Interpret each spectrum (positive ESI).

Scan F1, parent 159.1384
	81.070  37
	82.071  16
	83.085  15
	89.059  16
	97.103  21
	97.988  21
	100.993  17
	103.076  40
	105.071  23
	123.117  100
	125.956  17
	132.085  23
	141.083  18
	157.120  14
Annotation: The ion is C9H19O2+. It comes off at 238 s.
Possible structures for C9H18O2 [M+H]+ (probability): 0.05 (5-butyloxolan-2-yl)methanol, CCCCC1CCC(CO)O1 | 0.04 1,3,5-trimethylcyclohexane-1,4-diol, CC1CC(C)(O)CC(C)C1O | 0.04 1-[(1R)-1-hydroxyethyl]-4-methylcyclohexan-1-ol, CC1CCC(O)(C(C)O)CC1 | 0.87 something else
Annotated peaks: 81.070: C6H9+ (loss of C3H10O2) | 83.085: C6H11+ (loss of C3H8O2) | 103.076: C5H11O2+ (loss of C4H8) | 123.117: C9H15+ (loss of 2 H2O)

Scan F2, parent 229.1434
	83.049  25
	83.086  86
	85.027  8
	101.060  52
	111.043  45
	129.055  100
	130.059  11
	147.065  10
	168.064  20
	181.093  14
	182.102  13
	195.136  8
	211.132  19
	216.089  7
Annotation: The ion is C12H21O4+. It comes off at 172 s.
Possible structures for C12H20O4 [M+H]+ (probability): 0.15 1,8-dioxacyclotetradecane-2,7-dione, O=C1CCCCC(=O)OCCCCCCO1 | 0.85 something else
Annotated peaks: 83.049: C5H7O+ (loss of C7H14O3) | 83.086: C6H11+ (loss of C6H10O4) | 101.060: C5H9O2+ (loss of C7H12O2) | 129.055: C6H9O3+ (loss of C6H12O) | 147.065: C6H11O4+ (loss of C6H10) | 211.132: C12H19O3+ (loss of H2O)

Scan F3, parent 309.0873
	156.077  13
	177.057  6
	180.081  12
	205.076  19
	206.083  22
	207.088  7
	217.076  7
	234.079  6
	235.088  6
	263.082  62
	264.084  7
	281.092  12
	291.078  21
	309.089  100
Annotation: C17H13N2O4+; most likely C17H12N2O4 as [M+H]+. No structure assigned. It comes off at 182 s.
Possible structures for C17H12N2O4 [M+H]+ (probability): 0.52 Flazin, O=C(O)c1cc2c([nH]c3ccccc32)c(-c2ccc(CO)o2)n1 | 0.03 O=C1c2ncccc2-c2[nH]c(=O)c3cc(CO)c(CO)cc3c21 | 0.45 something else
Annotated peaks: 180.081: C13H10N+ (loss of C4H3NO4) | 205.076: C14H9N2+ (loss of C3H4O4) | 206.083: C14H10N2+• | 217.076: C15H9N2+ (loss of C2H4O4) | 235.088: C15H11N2O+ (loss of C2H2O3) | 263.082: C16H11N2O2+ (loss of CH2O2) | 281.092: C16H13N2O3+ (loss of CO) | 291.078: C17H11N2O3+ (loss of H2O) | 309.089: C17H13N2O4+ precursor

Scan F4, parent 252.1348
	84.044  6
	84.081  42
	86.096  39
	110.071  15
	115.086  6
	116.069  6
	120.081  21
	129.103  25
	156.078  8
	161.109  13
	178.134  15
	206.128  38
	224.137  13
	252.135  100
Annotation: C12H18N3O3+; most likely C12H17N3O3 as [M+H]+. No structure assigned. It comes off at 136 s.
Annotated peaks: 84.044: C4H6NO+ (loss of C8H12N2O2) | 84.081: C5H10N+ (loss of C7H8N2O3) | 86.096: C5H12N+ (loss of C7H6N2O3) | 110.071: C5H8N3+ (loss of C7H10O3) | 115.086: C5H11N2O+ (loss of C7H7NO2) | 120.081: C8H10N+ (loss of C4H8N2O3) | 129.103: C6H13N2O+ (loss of C6H5NO2) | 178.134: C10H16N3+ (loss of C2H2O3) | 206.128: C11H16N3O+ (loss of CH2O2) | 252.135: C12H18N3O3+ precursor

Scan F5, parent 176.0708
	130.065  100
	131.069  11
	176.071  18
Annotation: C10H10NO2+; most likely C10H9NO2 as [M+H]+. No structure assigned. It comes off at 169 s.
Possible structures for C10H9NO2 [M+H]+ (probability): 0.14 Indole-3-acetic acid, O=C(O)Cc1c[nH]c2ccccc12 | 0.86 something else
Annotated peaks: 130.065: C9H8N+ (loss of CH2O2) | 176.071: C10H10NO2+ precursor

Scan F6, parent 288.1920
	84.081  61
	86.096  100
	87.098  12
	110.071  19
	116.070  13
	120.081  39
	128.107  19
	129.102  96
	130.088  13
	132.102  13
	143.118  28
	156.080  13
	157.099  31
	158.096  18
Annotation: C13H26N3O4+; most likely C13H25N3O4 as [M+H]+. No structure assigned. It comes off at 145 s.
Possible structures for C13H25N3O4 [M+H]+ (probability): 0.06 Gly-Val-Ile, CCC(C)C(NC(=O)C(NC(=O)CN)C(C)C)C(=O)O | 0.04 Gly-Val-Leu, CC(C)CC(NC(=O)C(NC(=O)CN)C(C)C)C(=O)O | 0.90 something else
Annotated peaks: 84.081: C5H10N+ | 86.096: C5H12N+ | 110.071: C5H8N3+ (loss of C8H18O4) | 116.070: C5H10NO2+ (loss of C8H16N2O2) | 120.081: C8H10N+ (loss of C5H16N2O4) | 128.107: C7H14NO+ (loss of C6H12N2O3) | 129.102: C6H13N2O+ (loss of C7H13NO3) | 132.102: C6H14NO2+ (loss of C7H12N2O2) | 143.118: C7H15N2O+ (loss of C6H11NO3) | 156.080: C11H10N+ (loss of C2H16N2O4) | 158.096: C11H12N+ (loss of C2H14N2O4)

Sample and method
Organism or sample type: Eggerthella lenta
Instrument: maXis
Study design: Thirty isolates of Eggerthella lenta and a few related species were grown for 72 h in ISP2 medium with 1% arginine under anaerobic conditions. Each isolate was analysed in triplicate by untargeted LC-MS, with blanks included. The design compares metabolite profiles across strains.
Preparation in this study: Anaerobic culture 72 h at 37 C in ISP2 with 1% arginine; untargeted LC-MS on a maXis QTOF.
Time: 72 h
Strain: AB12n2
Setting: anaerobic, 37 C
Method: maXis
Medium: ISP2 with 1% arginine
Data set: UCSF E lenta cultures of 30 isolates
Accession: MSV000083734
